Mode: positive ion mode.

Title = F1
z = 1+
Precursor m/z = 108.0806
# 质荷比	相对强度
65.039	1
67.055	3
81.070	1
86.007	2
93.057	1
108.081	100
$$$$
Composition C7H10N+; not identified further. Estimated probability 1.00. RT 740 s. CE 30.
Peak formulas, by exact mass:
  65.039: C5H5+ (loss of C2H5N)
  67.055: C5H7+ (loss of C2H3N)
  81.070: C6H9+ (loss of HCN)
  93.057: C6H7N+•
  108.081: precursor

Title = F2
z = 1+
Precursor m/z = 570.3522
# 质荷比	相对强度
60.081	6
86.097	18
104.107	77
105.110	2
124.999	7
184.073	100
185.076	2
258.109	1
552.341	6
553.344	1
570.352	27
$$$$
Lipid: LPC 22:5 (C30H52NO7P, [M+H]+). RT 740 s. CE 30.
Peak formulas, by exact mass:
  60.081: C3H10N+
  86.097: C5H12N+
  104.107: C5H14NO+
  124.999: C2H6O4P+
  184.073: C5H15NO4P+
  570.352: precursor

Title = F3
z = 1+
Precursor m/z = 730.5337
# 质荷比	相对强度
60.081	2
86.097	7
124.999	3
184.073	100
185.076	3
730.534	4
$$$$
Level 3: PC 32:2 | C40H76NO8P | [M+H]+. Sum composition; the individual chains are not resolved. RT 740 s. CE 30.
Peak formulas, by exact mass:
  86.097: C5H12N+
  184.073: C5H15NO4P+
  730.534: precursor

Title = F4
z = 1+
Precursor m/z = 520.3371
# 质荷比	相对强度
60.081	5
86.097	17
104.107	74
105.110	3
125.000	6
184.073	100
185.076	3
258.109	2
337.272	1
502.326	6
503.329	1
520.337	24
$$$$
lysophosphatidylcholine; LPC 18:2; C26H50NO7P; [M+H]+. Double-bond position and branching are not determined. RT 740 s. CE 30.
Peak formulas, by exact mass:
  60.081: C3H10N+
  86.097: C5H12N+
  104.107: C5H14NO+
  125.000: C2H6O4P+
  184.073: C5H15NO4P+
  520.337: precursor

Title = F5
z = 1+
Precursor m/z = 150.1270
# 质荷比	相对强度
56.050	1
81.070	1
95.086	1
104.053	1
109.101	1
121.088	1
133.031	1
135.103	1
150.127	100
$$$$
Composition C10H16N+; not identified further. Estimated probability 0.96. RT 740 s. CE 30.
Peak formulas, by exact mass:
  56.050: C3H6N+ (loss of C7H10)
  81.070: C6H9+ (loss of C4H7N)
  95.086: C7H11+ (loss of C3H5N)
  109.101: C8H13+ (loss of C2H3N)
  121.088: C8H11N+•
  135.103: C9H13N+•
  150.127: precursor

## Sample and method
Sample origin: Homo sapiens
This injection: material: colorectal cancer cells; treatment: nicotinamide 10 mM for 6 h, then pyruvate deprivation; strain: RKO; method: positive mode, HSS T3 reversed phase; time: 72 h pyruvate deprivation; sample source: cell
Project: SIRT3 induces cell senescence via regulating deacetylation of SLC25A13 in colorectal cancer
